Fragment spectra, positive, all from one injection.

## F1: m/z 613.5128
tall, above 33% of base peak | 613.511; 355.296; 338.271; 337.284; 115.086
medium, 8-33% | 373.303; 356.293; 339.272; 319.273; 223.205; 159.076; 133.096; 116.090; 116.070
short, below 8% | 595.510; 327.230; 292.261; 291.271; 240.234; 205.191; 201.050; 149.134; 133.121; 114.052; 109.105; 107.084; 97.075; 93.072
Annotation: Ion C35H69N2O6+, likely [M+H]+ of C35H68N2O6; structure open. Class: Carboxylic acids and derivatives. It comes off at 8.5 min.
Fragment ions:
- 93.072: C7H9+
- 97.075: C5H9N2+
- 107.084: C8H11+
- 115.086: C5H11N2O+
- 116.070: C5H10NO2+
- 133.096: C5H13N2O2+
- 133.121: C7H17O2+
- 149.134: C11H17+
- 159.076: C6H11N2O3+
- 201.050: C7H9N2O5+
- 205.191: C10H25N2O2+
- 223.205: C15H27O+
- 240.234: C15H30NO+
- 291.271: C20H35O+
- 292.261: C19H34NO+
- 319.273: C20H35N2O+
- 337.284: C20H37N2O2+
- 338.271: C20H36NO3+
- 355.296: C20H39N2O3+
- 373.303: C20H41N2O4+
- 595.510: C35H67N2O5+ loss of H2O
- 613.511: C35H69N2O6+ precursor
Structure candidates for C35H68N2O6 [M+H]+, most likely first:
- CC(C)CCCCCCCCCC(O)CC(=O)OC(CCCCCCCCCC(C)C)CC(=O)NC(CCCN)C(=O)O (in silico): 14%
- none of these: 86%

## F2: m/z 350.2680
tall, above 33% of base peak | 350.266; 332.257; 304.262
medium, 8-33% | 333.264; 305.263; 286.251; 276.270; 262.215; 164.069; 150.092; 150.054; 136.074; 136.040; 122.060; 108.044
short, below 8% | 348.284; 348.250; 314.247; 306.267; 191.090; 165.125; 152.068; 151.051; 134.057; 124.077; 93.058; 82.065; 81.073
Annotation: Ion C21H36NO3+, likely [M+H]+ of C21H35NO3; structure open. It comes off at 8.4 min.
Fragment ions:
- 82.065: C5H8N+
- 108.044: C6H6NO+
- 122.060: C7H8NO+
- 124.077: C7H10NO+
- 136.040: C7H6NO2+
- 136.074: C8H10NO+
- 150.054: C8H8NO2+
- 150.092: C9H12NO+
- 164.069: C9H10NO2+
- 262.215: C17H28NO+ loss of C4H8O2
- 276.270: C19H34N+ loss of C2H2O3
- 304.262: C20H34NO+ loss of CH2O2
- 314.247: C21H32NO+ loss of 2 H2O
- 332.257: C21H34NO2+ loss of H2O
- 350.266: C21H36NO3+ precursor
Structure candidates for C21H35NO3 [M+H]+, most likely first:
- CCCCCCCCCCCCCCNc1cc(C(=O)O)ccc1O: 13%
- CCCCCCCCCCCCCCNc1ccc(O)c(C(=O)O)c1 (in silico): 5%
- O=Cc1ccc(CCCCCCCCCCCCCCCC(=O)O)[nH]1 (in silico): 4%
- none of these: 78%

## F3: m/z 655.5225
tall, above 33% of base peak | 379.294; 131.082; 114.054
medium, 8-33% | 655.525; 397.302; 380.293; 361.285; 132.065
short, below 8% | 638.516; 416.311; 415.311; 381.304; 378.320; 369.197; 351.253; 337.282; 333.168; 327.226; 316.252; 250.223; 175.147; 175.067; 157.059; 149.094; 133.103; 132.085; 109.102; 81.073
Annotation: Ion C37H71N2O7+, likely [M+H]+ of C37H70N2O7; structure open. It comes off at 8.6 min.
Fragment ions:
- 109.102: C8H13+
- 114.054: C5H8NO2+
- 131.082: C5H11N2O2+
- 132.065: C5H10NO3+
- 149.094: C10H13O+
- 175.147: C13H19+
- 327.226: C17H31N2O4+
- 337.282: C20H37N2O2+
- 378.320: C20H44NO5+
- 379.294: C22H39N2O3+
- 381.304: C23H41O4+
- 415.311: C23H43O6+
- 655.525: C37H71N2O7+ precursor

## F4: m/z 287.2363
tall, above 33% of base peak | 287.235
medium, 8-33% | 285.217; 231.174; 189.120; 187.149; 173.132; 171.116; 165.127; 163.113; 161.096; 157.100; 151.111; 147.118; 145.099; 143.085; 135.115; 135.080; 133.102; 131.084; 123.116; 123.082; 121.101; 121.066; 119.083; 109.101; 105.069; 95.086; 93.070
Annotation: The ion is C20H31O+. It comes off at 8.3 min.
Fragment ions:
- 93.070: C7H9+
- 95.086: C7H11+
- 105.069: C8H9+
- 109.101: C8H13+
- 121.066: C8H9O+
- 121.101: C9H13+
- 123.082: C8H11O+
- 123.116: C9H15+
- 131.084: C10H11+
- 133.102: C10H13+
- 135.080: C9H11O+
- 135.115: C10H15+
- 143.085: C11H11+
- 147.118: C11H15+
- 151.111: C10H15O+
- 157.100: C12H13+
- 161.096: C11H13O+
- 163.113: C11H15O+
- 165.127: C11H17O+
- 171.116: C13H15+
- 173.132: C13H17+
- 187.149: C14H19+
- 231.174: C16H23O+ loss of C4H8
- 287.235: C20H31O+ precursor

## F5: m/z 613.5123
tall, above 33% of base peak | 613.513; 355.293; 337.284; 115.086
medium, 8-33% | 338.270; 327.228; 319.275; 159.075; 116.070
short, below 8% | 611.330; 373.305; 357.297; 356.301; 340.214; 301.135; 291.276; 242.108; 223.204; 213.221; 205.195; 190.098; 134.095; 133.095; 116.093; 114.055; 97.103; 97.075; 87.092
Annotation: Ion C35H69N2O6+, likely [M+H]+ of C35H68N2O6; structure open. Class: Carboxylic acids and derivatives. It comes off at 8.5 min.
Fragment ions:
- 87.092: C4H11N2+
- 97.075: C5H9N2+
- 97.103: C7H13+
- 114.055: C5H8NO2+
- 115.086: C5H11N2O+
- 116.070: C5H10NO2+
- 133.095: C5H13N2O2+
- 134.095: C9H12N+
- 159.075: C6H11N2O3+
- 205.195: C15H25+
- 213.221: C14H29O+
- 223.204: C15H27O+
- 319.275: C20H35N2O+
- 337.284: C20H37N2O2+
- 338.270: C20H36NO3+
- 355.293: C20H39N2O3+
- 373.305: C20H41N2O4+
- 613.513: C35H69N2O6+ precursor
Structure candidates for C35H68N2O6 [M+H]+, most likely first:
- CC(C)CCCCCCCCCC(O)CC(=O)OC(CCCCCCCCCC(C)C)CC(=O)NC(CCCN)C(=O)O (in silico): 14%
- none of these: 86%

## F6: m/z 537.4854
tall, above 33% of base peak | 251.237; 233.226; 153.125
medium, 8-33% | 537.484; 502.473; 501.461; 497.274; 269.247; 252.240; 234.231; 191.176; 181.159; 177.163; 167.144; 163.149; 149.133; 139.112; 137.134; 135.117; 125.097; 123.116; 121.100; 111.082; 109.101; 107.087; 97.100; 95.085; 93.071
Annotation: The ion is C34H65O4+. It comes off at 8.3 min.
Fragment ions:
- 93.071: C7H9+
- 95.085: C7H11+
- 97.100: C7H13+
- 107.087: C8H11+
- 109.101: C8H13+
- 111.082: C7H11O+
- 121.100: C9H13+
- 123.116: C9H15+
- 125.097: C8H13O+
- 135.117: C10H15+
- 137.134: C10H17+
- 139.112: C9H15O+
- 149.133: C11H17+
- 163.149: C12H19+
- 167.144: C11H19O+
- 177.163: C13H21+
- 181.159: C12H21O+
- 233.226: C17H29+
- 251.237: C17H31O+
- 269.247: C17H33O2+
- 501.461: C34H61O2+ loss of 2 H2O
- 537.484: C34H65O4+ precursor

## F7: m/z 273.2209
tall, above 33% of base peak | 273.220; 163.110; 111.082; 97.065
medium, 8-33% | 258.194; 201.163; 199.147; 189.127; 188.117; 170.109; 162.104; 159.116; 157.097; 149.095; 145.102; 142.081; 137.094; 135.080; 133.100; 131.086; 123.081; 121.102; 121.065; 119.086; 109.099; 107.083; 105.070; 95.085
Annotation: Ion C19H29O+, likely [M+H]+ of C19H28O; structure open. It comes off at 8.3 min.
Fragment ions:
- 95.085: C7H11+
- 97.065: C6H9O+
- 105.070: C8H9+
- 109.099: C8H13+
- 111.082: C7H11O+
- 119.086: C9H11+
- 121.065: C8H9O+
- 121.102: C9H13+
- 123.081: C8H11O+
- 131.086: C10H11+
- 133.100: C10H13+
- 135.080: C9H11O+
- 137.094: C9H13O+
- 145.102: C11H13+
- 149.095: C10H13O+
- 159.116: C12H15+
- 163.110: C11H15O+
- 189.127: C13H17O+ loss of C6H12
- 199.147: C15H19+ loss of C4H10O
- 201.163: C15H21+ loss of C4H8O
- 273.220: C19H29O+ precursor

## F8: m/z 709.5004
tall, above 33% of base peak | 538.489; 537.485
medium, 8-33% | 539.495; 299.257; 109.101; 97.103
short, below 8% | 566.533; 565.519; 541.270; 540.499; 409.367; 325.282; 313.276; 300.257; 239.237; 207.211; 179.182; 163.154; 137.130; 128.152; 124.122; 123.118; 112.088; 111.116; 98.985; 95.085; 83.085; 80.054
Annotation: Ion C37H74O10P+, likely [M+H]+ of C37H73O10P; structure open. Class: Glycerophospholipids. It comes off at 8.4 min.
Fragment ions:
- 95.085: C7H11+
- 97.103: C7H13+
- 109.101: C8H13+
- 111.116: C8H15+
- 207.211: C15H27+
- 239.237: C16H31O+
- 299.257: C18H35O3+
- 313.276: C19H37O3+
- 409.367: C26H49O3+

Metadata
Source given for the study: environmental samples
Acquired on: maXis
Preparation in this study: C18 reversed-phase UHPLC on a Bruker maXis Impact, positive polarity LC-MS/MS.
Material: bacterial isolate
Setting: cave
Data set: Cave Bacteria Metabolic Profiling
MassIVE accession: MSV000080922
